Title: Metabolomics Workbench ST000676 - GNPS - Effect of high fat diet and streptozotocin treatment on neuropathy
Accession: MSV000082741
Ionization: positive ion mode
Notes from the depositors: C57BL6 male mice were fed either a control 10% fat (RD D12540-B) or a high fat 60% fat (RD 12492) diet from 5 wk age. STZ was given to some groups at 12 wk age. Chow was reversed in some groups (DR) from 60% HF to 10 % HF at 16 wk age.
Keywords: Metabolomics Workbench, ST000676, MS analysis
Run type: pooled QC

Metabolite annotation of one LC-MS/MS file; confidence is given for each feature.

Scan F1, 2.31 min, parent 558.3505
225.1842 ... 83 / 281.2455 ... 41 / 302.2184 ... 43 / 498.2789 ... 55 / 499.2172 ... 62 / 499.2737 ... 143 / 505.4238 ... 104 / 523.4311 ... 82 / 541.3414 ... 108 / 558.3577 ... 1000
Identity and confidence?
No confident match or formula.

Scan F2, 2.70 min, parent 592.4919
279.2298 ... 81 / 389.3481 ... 73 / 403.3567 ... 275 (C27H47O2+) / 461.3634 ... 47 (C29H49O4+) / 475.3799 ... 55 (C30H51O4+) / 521.4246 ... 75 / 539.4468 ... 149 (C36H59O3+ (loss of 2 H2O + NH3)) / 557.4539 ... 1000 (C36H61O4+ (loss of H2O + NH3)) / 575.4642 ... 938 (C36H63O5+ (loss of NH3)) / 592.4846 ... 396
Best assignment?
Likely formula C36H62O5 ([M+NH4]+, ion C36H66NO5+).

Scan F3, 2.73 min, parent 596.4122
137.0600 ... 119 (C8H9O2+) / 318.1243 ... 27 / 403.3588 ... 549 (C27H47O2+) / 427.3618 ... 50 / 468.3681 ... 40 (C27H50NO5+) / 543.3654 ... 147 (C33H51O6+ (loss of 2 H2O + NH3)) / 543.4700 ... 106 / 561.4861 ... 160 / 578.4885 ... 79 / 596.4188 ... 1000 (C33H58NO8+ (precursor))
Identity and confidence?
Likely formula C33H54O8 ([M+NH4]+, ion C33H58NO8+).

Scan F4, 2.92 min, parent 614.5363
245.2236 ... 133 / 263.2372 ... 329 (C18H31O+) / 281.2470 ... 1000 (C18H33O2+) / 299.2592 ... 387 (C18H35O3+) / 317.2684 ... 959 (C18H37O4+) / 419.3537 ... 48 / 561.4872 ... 180 (C36H65O4+ (loss of 2 H2O + NH3)) / 579.4984 ... 438 (C36H67O5+ (loss of H2O + NH3)) / 597.5073 ... 468 (C36H69O6+ (loss of NH3)) / 614.5350 ... 429 (C36H72NO6+ (precursor))
Best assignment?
Likely formula C36H68O6 ([M+NH4]+, ion C36H72NO6+).

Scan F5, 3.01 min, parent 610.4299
151.0749 ... 207 (C9H11O2+) / 175.0737 ... 17 / 417.3738 ... 597 (C28H49O2+) / 441.3723 ... 35 (C30H49O2+) / 482.3764 ... 60 (C32H50O3+•) / 513.3877 ... 24 / 557.3853 ... 170 (C34H53O6+ (loss of 2 H2O + NH3)) / 575.4703 ... 15 / 593.3972 ... 48 / 610.4294 ... 1000 (C34H60NO8+ (precursor))
Annotation?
Likely formula C34H56O8 ([M+NH4]+, ion C34H60NO8+). Likely class: Prenol lipids.
Candidates for C34H56O8 [M+NH4]+, with the chance of each: Cc1c(OC2OC(C(=O)O)C(O)C(O)C2O)cc2c(c1C)OC(C)(CCCC(C)CCCC(C)CCCC(C)C)CC2 (in silico) 19%; something else 81%

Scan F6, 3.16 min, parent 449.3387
59.0632 ... 303 / 104.9915 ... 85 / 117.0100 ... 29 / 307.2401 ... 24 / 315.2302 ... 223 / 367.2835 ... 1000 (C22H39O4+ (loss of C4H6N2)) / 389.2187 ... 35 / 389.2481 ... 27 / 389.2689 ... 306 (C24H37O4+ (loss of C2H8N2)) / 414.3402 ... 201
What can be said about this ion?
Ion formula C26H45N2O4+; adduct and structure open. Another ion of the same compound would help confirm this.

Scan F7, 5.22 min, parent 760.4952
59.0613 ... 84 / 184.0729 ... 542 (C5H15NO4P+) / 675.5547 ... 174 / 697.5167 ... 131 / 697.5369 ... 141 / 698.4906 ... 118 (C42H69NO5P+ (loss of CH2O3)) / 700.5381 ... 269 / 702.5568 ... 118 / 742.5522 ... 169 / 760.4896 ... 1000 (C43H71NO8P+ (precursor))
Which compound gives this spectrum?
Level 4: C43H71NO8P+.

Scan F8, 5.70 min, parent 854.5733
71.0616 ... 11 / 184.0719 ... 50 / 577.5179 ... 1000 (C37H69O4+) / 754.5333 ... 10 / 836.6030 ... 54 / 837.5532 ... 152 (C43H82O13P+ (loss of NH3)) / 854.5725 ... 796 (C43H85NO13P+ (precursor))
Best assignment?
[M+NH4]+ of PI 34:1, C43H81O13P (rule-based lipid annotation).

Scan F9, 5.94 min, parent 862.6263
264.2676 ... 194 (C18H34N+) / 490.4911 ... 29 / 502.5002 ... 89 / 520.5083 ... 742 (C34H66NO2+) / 538.5178 ... 146 (C34H68NO3+) / 682.5577 ... 47 / 804.5334 ... 28 / 804.5699 ... 29 / 844.6157 ... 800 (C46H86NO12+ (loss of H2O)) / 862.6197 ... 1000 (C46H88NO13+ (precursor))
What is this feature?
Level 3: C46H87NO13 | [M+H]+ | Hex2Cer 18:1;O2/16:0 or isomer. Class: dihexosylceramide.

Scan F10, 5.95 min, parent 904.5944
341.3065 ... 52 (C21H41O3+) / 625.5146 ... 12 / 627.5319 ... 1000 (C41H71O4+) / 887.5682 ... 173 (C47H84O13P+ (loss of NH3)) / 904.5903 ... 260 (C47H87NO13P+ (precursor))
What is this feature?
Likely formula C47H83O13P ([M+NH4]+, ion C47H87NO13P+). Likely class: Glycerophospholipids.

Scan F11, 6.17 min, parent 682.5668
119.0860 ... 170 (C9H11+) / 120.0885 ... 54 / 252.2677 ... 34 (C17H34N+) / 264.2704 ... 232 (C18H34N+) / 502.4932 ... 36 / 504.5097 ... 19 / 520.5029 ... 45 (C38H64+•) / 562.3616 ... 29 / 622.3328 ... 24 / 682.5602 ... 1000 (C40H76NO7+ (precursor))
What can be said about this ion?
Ion formula C40H76NO7+; adduct and structure open. Likely class: Sphingolipids.

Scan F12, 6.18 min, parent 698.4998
119.0860 ... 156 (C9H11+) / 413.3275 ... 28 / 547.3973 ... 52 (C33H55O6+) / 561.3803 ... 29 / 681.4732 ... 1000 (C42H65O7+ (loss of NH3)) / 698.5000 ... 560 (C42H68NO7+ (precursor))
What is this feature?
Tentative composition C42H68NO7+.

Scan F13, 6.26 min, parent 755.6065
146.9833 ... 10 (C4H4O4P+) / 184.0734 ... 260 (C5H15NO4P+) / 550.5037 ... 6 / 572.4809 ... 23 (C33H67NO4P+) / 695.4810 ... 10 / 696.4716 ... 37 / 737.6014 ... 12 / 753.2086 ... 7 / 755.6048 ... 1000 (C43H84N2O6P+ (precursor))
Annotation?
Likely formula C43H83N2O6P ([M+H]+, ion C43H84N2O6P+). Likely class: Sphingolipids.

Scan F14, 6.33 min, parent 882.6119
184.0724 ... 31 / 603.6248 ... 15 / 605.5517 ... 1000 (C39H73O4+) / 782.5709 ... 146 (C44H81NO8P+) / 783.5580 ... 10 / 865.5759 ... 62 (C45H86O13P+ (loss of NH3)) / 865.6050 ... 32 / 865.6312 ... 16
Identity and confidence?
[M+NH4]+ of PI 36:1, C45H85O13P (rule-based lipid annotation).

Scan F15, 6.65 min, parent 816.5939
184.0730 ... 148 (C5H15NO4P+) / 550.3223 ... 6 / 631.5685 ... 29 (C41H75O4+) / 758.5718 ... 139 / 816.5909 ... 1000 (C48H83NO7P+ (precursor))
Identity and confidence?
Likely formula C48H82NO7P ([M+H]+, ion C48H83NO7P+). Likely class: Glycerophospholipids.

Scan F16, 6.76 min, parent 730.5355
184.0751 ... 112 (C12H10NO+) / 185.0755 ... 22 / 264.2690 ... 29 / 265.2722 ... 49 / 337.2699 ... 9 / 548.5336 ... 14 / 550.5529 ... 43 / 589.5212 ... 901 (C38H69O4+) / 712.6068 ... 156 / 730.5463 ... 1000 (C40H77NO8P+ (precursor))
Identity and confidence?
Ion formula C40H77NO8P+; adduct and structure open. Likely class: Glycerophospholipids.

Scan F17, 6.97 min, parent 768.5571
184.0723 ... 364 (C9H12O4+•) / 341.3018 ... 66 / 627.5300 ... 1000
What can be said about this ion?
Ion formula C43H79NO8P+; adduct and structure open. Likely class: Glycerophospholipids.

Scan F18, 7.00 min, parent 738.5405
203.1814 ... 36 / 269.2188 ... 27 / 269.2336 ... 27 / 361.2750 ... 335 (C23H37O3+) / 378.2737 ... 164 / 378.2917 ... 32 / 484.2975 ... 44 (C26H45O6P+•) / 597.5169 ... 143 / 597.5610 ... 23 (C41H73O2+) / 738.5435 ... 1000 (C42H77NO7P+ (precursor))
Best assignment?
Ion formula C42H77NO7P+; adduct and structure open. Likely class: Glycerophospholipids.

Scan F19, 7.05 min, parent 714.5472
325.2729 ... 82 (C20H37O3+) / 337.2721 ... 144 (C21H37O3+) / 339.2906 ... 177 (C21H39O3+) / 376.2645 ... 129 (C26H34NO+) / 378.2773 ... 57 / 390.2804 ... 38 (C27H36NO+) / 441.3154 ... 26 (C25H46O4P+) / 551.4996 ... 27 / 573.5306 ... 126 / 714.5450 ... 1000 (C40H77NO7P+ (precursor))
Which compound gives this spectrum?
Likely formula C40H76NO7P ([M+H]+, ion C40H77NO7P+). Likely class: Glycerophospholipids.

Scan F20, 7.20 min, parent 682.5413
203.1767 ... 33 / 269.2279 ... 41 (C20H29+) / 293.2357 ... 49 (C18H31NO2+•) / 311.2380 ... 55 (C22H31O+) / 337.2740 ... 350 (C21H37O3+) / 361.2763 ... 152 (C26H35N+•) / 385.2692 ... 34 / 647.5054 ... 444 (C43H67O4+ (loss of H2O + NH3)) / 665.5127 ... 332 (C43H69O5+ (loss of NH3)) / 682.5439 ... 1000 (C43H72NO5+ (precursor))
Best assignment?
Ion formula C43H72NO5+; adduct and structure open. Likely class: Glycerolipids.
